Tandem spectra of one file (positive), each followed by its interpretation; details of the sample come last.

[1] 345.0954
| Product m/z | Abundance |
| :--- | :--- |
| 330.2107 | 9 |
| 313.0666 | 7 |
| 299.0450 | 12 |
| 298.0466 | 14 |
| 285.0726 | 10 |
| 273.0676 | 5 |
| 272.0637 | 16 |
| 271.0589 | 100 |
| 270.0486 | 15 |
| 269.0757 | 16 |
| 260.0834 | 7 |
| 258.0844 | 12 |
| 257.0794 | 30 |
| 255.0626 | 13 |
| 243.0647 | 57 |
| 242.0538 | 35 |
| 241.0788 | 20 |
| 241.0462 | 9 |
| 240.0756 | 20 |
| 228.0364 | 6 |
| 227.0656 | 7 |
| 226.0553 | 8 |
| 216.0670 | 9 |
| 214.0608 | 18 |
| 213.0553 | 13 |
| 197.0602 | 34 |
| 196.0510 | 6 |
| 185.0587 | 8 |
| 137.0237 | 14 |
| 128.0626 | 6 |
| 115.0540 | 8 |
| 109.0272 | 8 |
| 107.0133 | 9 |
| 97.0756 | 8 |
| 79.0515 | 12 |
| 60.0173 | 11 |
Tentative: Trypacidin (C18H16O7, [M+H]+), COC(=O)C1=CC(=O)C=C(OC)C12Oc1cc(C)cc(OC)c1C2=O, or a close isomer. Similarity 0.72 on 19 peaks. It comes off at 2.9 min.

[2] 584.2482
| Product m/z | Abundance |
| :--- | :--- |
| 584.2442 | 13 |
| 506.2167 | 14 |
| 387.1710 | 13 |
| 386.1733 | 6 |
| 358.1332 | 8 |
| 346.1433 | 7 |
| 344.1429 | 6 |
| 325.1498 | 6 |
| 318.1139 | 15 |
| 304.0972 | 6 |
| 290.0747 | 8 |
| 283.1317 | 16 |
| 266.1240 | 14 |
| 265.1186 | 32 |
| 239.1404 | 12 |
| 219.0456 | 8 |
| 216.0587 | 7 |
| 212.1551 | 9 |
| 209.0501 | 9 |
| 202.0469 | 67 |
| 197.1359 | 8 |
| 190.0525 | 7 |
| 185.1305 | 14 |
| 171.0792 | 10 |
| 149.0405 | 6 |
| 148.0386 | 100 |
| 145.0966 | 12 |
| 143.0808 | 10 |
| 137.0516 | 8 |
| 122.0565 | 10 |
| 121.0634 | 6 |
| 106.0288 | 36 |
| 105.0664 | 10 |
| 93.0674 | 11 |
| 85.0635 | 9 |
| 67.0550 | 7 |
Peaks explained: 506.2167 C29H32NO7+, 283.1317 C18H19O3+, 265.1186 C18H17O2+, 185.1305 C14H17+, 148.0386 C8H6NO2+, 106.0288 C6H4NO+. Formula C31H37NO10, ion [M+H]+. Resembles Pyripyropene A (CC(=O)OCC1(C)C(OC(C)=O)CCC2(C)C1CC(OC(C)=O)C1(C)Oc3cc(-c4cccnc4)oc(=O)c3C(O)C21) but not peak for peak; possibly an isomer. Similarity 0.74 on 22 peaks. It comes off at 3.3 min.

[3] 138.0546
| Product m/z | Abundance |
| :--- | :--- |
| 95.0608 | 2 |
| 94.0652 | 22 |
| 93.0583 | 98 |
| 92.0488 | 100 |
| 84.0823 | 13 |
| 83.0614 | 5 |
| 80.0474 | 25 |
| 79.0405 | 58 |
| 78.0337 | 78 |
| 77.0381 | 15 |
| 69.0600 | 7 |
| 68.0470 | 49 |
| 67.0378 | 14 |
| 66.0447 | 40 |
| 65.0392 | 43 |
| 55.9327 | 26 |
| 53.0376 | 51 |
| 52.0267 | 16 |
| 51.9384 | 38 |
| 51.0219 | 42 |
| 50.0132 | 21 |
Fragments: 92.0488 C6H6N+, 78.0337 C5H4N+. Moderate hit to Trigonelline, C[n+]1cccc(C(=O)[O-])c1; C7H7NO2 as [M+H]+. The formula is firmer than the structure. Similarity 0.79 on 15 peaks. It comes off at 4.0 min.

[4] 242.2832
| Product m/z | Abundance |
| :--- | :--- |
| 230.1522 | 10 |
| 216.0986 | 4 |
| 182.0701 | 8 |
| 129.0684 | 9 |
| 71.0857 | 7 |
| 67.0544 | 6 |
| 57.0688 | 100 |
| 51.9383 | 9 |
Peaks explained: 71.0857 C5H11+, 57.0688 C4H9+. The ion is C16H36N+. It comes off at 4.0 min.

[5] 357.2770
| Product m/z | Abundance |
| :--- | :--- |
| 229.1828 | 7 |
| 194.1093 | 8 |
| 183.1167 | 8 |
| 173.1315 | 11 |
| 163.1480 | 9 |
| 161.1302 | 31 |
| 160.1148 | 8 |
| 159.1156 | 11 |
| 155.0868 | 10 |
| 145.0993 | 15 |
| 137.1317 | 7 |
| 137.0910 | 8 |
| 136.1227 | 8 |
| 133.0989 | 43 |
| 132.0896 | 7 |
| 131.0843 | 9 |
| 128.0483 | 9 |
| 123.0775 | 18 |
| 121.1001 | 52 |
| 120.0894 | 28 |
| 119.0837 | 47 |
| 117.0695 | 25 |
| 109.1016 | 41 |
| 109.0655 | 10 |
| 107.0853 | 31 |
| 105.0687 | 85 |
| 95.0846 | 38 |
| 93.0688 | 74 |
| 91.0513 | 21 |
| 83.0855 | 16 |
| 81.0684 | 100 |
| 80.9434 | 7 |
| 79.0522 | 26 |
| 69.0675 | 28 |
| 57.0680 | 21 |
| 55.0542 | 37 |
Peaks explained: 121.1001 C9H13+, 105.0687 C8H9+, 93.0688 C7H9+, 81.0684 C6H9+. Ion formula probably C24H37O2+. It comes off at 4.1 min.

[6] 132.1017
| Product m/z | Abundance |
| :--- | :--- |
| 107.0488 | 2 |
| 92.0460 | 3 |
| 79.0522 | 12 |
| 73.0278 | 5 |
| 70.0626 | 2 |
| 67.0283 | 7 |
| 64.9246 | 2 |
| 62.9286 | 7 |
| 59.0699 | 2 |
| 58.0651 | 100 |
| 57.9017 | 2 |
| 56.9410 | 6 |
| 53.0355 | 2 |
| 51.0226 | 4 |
Peaks explained: 79.0522 C6H7+, 58.0651 C3H8N+. The ion is C6H14NO2+. It comes off at 4.2 min.
Candidates, with the chance of each: 26% Beta-alanine betaine, C[N+](C)(C)CCC(=O)[O-] as [M]+; 6% Alanine betaine, CC(C(=O)[O-])[N+](C)(C)C as [M+H]+; 6% (3-hydroxy-2-oxopropyl)-trimethylazanium, C[N+](C)(C)CC(=O)CO as [M]+; 4% (2-methoxy-2-oxoethyl)-trimethylazanium, COC(=O)C[N+](C)(C)C as [M]+; 58% none of these

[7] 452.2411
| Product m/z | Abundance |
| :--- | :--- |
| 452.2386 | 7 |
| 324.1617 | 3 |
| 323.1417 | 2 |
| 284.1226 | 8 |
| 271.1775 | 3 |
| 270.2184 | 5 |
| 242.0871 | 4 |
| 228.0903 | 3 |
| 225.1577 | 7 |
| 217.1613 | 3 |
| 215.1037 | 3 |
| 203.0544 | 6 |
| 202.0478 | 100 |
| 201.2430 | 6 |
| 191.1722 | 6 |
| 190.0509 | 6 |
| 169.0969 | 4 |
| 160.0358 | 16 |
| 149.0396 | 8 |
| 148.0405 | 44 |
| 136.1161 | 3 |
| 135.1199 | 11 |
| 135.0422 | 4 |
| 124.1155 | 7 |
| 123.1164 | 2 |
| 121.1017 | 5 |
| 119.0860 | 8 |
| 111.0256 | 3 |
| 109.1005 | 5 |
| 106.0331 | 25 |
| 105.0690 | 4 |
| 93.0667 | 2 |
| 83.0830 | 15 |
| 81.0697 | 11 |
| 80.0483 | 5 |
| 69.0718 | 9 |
Main product ions: 202.0478 C11H8NO3+, 148.0405 C8H6NO2+, 81.0697 C6H9+. Ion C27H34NO5+, likely [M+H]+ of C27H33NO5; structure open. It comes off at 4.2 min.
Candidates for C27H33NO5 [M+H]+, with the chance of each: 48% GERI-BP001, CC(=O)OC1CCC2(C)C3Cc4c(cc(-c5cccnc5)oc4=O)OC3(C)CCC2C1(C)C; 6% COC(=O)C1CCC2(C)C3Cc4c(cc(-c5cccnc5)oc4=O)OC3(C)CCC2C1(C)C; 46% none of these

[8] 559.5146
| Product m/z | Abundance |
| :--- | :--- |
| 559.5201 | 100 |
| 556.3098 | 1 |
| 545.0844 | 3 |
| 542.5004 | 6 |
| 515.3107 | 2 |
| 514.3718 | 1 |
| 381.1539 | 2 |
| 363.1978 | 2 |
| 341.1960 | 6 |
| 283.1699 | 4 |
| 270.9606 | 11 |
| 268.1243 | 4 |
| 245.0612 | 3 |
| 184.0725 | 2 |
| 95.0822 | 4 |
Unknown. It comes off at 4.2 min.

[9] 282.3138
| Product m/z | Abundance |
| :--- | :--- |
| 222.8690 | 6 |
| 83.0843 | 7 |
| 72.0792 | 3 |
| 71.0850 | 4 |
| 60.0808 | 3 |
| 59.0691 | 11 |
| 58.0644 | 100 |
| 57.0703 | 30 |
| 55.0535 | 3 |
Fragments: 83.0843 C6H11+, 58.0644 C3H8N+, 57.0703 C4H9+. The ion is C19H40N+. It comes off at 4.3 min.

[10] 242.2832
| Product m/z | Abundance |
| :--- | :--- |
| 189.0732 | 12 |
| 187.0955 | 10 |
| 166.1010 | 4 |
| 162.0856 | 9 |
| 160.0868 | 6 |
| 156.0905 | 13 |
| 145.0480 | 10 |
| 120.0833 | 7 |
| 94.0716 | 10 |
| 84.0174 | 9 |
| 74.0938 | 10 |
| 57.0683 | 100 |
The ion is C16H36N+. Class: Organonitrogen compounds. It comes off at 4.3 min.

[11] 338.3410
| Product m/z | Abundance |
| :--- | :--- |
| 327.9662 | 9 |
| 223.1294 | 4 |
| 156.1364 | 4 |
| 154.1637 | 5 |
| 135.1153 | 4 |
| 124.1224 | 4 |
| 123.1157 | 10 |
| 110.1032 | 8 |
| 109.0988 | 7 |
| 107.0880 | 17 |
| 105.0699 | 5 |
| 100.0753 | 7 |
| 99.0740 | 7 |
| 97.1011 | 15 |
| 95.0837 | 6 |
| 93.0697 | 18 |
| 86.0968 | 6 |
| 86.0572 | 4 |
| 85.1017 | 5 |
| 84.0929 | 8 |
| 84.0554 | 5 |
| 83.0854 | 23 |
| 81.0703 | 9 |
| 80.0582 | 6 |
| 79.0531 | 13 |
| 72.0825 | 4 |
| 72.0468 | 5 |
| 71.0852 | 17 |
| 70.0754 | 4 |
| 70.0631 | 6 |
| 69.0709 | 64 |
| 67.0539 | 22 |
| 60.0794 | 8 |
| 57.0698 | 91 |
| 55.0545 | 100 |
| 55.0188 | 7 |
Assigned ions: 93.0697 C7H9+, 83.0854 C6H11+, 69.0709 C5H9+, 67.0539 C5H7+, 57.0698 C4H9+, 55.0545 C4H7+. The ion is C22H44NO+. Class: Fatty Acyls. It comes off at 5.4 min.

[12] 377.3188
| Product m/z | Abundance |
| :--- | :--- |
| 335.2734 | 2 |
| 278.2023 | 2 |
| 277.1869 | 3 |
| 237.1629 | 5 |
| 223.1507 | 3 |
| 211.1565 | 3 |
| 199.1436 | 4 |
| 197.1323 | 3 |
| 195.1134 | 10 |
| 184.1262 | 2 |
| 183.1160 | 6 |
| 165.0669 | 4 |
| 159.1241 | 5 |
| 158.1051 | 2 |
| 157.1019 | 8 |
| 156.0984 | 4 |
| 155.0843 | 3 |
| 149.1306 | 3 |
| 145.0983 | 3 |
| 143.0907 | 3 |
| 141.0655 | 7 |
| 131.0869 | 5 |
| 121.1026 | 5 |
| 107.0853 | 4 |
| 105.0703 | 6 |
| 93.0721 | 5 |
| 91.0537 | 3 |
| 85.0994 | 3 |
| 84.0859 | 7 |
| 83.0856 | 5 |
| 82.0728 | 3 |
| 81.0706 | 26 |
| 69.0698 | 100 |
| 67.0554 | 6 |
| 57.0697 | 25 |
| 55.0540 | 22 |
Peaks explained: 81.0706 C6H9+, 69.0698 C5H9+. The ion is C28H41+. It comes off at 5.5 min.

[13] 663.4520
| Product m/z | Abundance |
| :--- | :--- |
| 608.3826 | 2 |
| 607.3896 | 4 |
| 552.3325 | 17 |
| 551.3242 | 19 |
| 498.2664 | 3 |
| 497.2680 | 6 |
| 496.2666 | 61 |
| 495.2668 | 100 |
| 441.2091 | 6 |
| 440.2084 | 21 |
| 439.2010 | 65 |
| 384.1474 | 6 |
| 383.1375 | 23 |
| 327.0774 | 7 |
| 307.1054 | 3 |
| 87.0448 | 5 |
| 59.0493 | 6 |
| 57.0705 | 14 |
Neutral losses: C4H8 (butene) to 607.3896. Level 3: C42H63O4P | [M+H]+ | Tris(2,4-di-tert-butylphenyl)phosphate or isomer | CC(C)(C)c1ccc(OP(=O)(Oc2ccc(C(C)(C)C)cc2C(C)(C)C)Oc2ccc(C(C)(C)C)cc2C(C)(C)C)c(C(C)(C)C)c1. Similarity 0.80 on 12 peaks. It comes off at 5.8 min.

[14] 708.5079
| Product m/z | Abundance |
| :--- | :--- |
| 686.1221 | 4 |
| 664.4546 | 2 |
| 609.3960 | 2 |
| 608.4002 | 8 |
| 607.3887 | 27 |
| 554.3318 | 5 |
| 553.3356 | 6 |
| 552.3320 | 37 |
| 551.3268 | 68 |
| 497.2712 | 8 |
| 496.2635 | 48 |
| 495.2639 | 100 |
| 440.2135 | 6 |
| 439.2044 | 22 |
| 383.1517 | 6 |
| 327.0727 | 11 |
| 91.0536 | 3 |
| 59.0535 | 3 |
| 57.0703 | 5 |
No confident match or formula. It comes off at 5.8 min.

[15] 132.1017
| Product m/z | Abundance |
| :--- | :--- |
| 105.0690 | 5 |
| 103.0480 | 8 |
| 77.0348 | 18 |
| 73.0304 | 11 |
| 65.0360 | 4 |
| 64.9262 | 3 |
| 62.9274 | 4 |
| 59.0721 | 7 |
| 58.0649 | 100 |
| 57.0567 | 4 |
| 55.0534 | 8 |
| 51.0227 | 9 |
Main product ions: 58.0649 C3H8N+, 51.0227 C4H3+. The ion is C6H14NO2+. It comes off at 6.0 min.
Candidates, with the chance of each: 26% Beta-alanine betaine, C[N+](C)(C)CCC(=O)[O-] as [M]+; 6% Alanine betaine, CC(C(=O)[O-])[N+](C)(C)C as [M+H]+; 6% (3-hydroxy-2-oxopropyl)-trimethylazanium, C[N+](C)(C)CC(=O)CO as [M]+; 4% (2-methoxy-2-oxoethyl)-trimethylazanium, COC(=O)C[N+](C)(C)C as [M]+; 58% none of these

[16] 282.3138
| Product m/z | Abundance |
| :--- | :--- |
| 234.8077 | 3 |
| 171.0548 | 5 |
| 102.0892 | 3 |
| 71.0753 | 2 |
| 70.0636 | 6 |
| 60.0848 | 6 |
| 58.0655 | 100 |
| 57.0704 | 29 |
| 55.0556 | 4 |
Fragments: 70.0636 C4H8N+, 58.0655 C3H8N+, 57.0704 C4H9+. The ion is C19H40N+. It comes off at 6.2 min.

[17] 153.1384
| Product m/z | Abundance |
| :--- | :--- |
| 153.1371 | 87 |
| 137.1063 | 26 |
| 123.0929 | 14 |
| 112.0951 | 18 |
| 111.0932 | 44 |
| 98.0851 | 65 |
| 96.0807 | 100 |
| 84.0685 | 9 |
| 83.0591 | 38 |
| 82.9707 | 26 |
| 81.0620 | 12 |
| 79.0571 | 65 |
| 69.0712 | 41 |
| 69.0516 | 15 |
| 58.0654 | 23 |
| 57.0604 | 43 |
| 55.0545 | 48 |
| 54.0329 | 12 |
Fragments: 137.1063 C8H13N2+, 111.0932 C6H11N2+, 96.0807 C6H10N+, 83.0591 C4H7N2+, 69.0712 C5H9+, 55.0545 C4H7+. The ion is C9H17N2+. It comes off at 7.0 min.

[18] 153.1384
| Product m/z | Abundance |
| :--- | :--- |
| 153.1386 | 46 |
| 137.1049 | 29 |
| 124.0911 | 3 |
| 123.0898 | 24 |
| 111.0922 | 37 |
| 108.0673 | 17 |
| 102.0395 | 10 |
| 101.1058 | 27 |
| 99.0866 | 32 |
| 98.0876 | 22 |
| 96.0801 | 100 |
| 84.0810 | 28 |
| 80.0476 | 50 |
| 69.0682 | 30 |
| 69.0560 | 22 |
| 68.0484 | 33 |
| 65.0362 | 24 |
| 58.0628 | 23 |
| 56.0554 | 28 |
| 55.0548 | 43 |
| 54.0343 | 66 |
Assigned ions: 111.0922 C6H11N2+, 96.0801 C6H10N+, 80.0476 C5H6N+, 68.0484 C4H6N+, 55.0548 C4H7+, 54.0343 C3H4N+. The ion is C9H17N2+. It comes off at 7.4 min.

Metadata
Listed for the study as a whole: Scopulariopsis sp, Beauveria sp.
Instrument: 6545 Quadrupole Time-of-Flight
Preparation in this study: Fungal cultures on agar, extracted with ethyl acetate, analysed by LC-MS/MS on a 6545 Q-TOF (positive mode) for GNPS networking.
Run details: extract: ethyl acetate; material: fungal culture extract; strain: CMB-F036
Dataset: FISH LIBRARY Lipodepsipeptides
Accession: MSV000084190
